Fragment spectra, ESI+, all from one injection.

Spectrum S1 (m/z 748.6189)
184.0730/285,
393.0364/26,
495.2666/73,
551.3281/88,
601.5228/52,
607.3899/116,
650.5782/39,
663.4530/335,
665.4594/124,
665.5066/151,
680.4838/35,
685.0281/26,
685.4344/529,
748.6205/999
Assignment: Level 3: PC O-34:0 | C42H86NO7P | [M+H]+. Eluted at 458 s.

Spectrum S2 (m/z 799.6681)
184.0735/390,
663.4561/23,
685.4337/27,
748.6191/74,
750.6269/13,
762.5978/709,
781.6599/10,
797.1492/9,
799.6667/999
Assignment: [M+H]+ of SM 41:2;O2, C46H91N2O6P (rule-based lipid annotation). Eluted at 459 s.

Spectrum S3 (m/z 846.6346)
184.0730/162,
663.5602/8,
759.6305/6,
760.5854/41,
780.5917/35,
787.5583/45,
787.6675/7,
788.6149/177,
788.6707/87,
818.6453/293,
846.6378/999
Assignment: Level 3: PC O-42:7 | C50H88NO7P | [M+H]+. Sum composition; the individual chains are not resolved. Eluted at 462 s.

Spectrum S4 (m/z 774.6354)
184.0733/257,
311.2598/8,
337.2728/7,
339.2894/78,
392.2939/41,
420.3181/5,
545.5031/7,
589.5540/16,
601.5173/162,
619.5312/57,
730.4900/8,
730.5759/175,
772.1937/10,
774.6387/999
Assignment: Lipid: PC O-36:1 (C44H88NO7P, [M+H]+). Sum composition; the individual chains are not resolved. Eluted at 463 s.

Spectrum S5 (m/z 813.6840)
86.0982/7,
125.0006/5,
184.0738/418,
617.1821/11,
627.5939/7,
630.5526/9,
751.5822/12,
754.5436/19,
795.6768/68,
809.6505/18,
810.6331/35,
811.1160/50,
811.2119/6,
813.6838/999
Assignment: Fragments are those of a sphingomyelin. Mass fits SM 42:2;O2, C47H93N2O6P, as [M+H]+. Eluted at 463 s.

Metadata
Organism or sample type: Mus musculus
Treatment: control diet (maternal)
Time: 10.5 months of age
Method: QTOF positive mode
Material: plasma
Title: Metabolomics Workbench ST000779 - GNPS - Lipidomics pilot project for mice exposure to bisphenol A and high fat diets
Keywords: Metabolomics Workbench, ST000779, MS analysis
Repository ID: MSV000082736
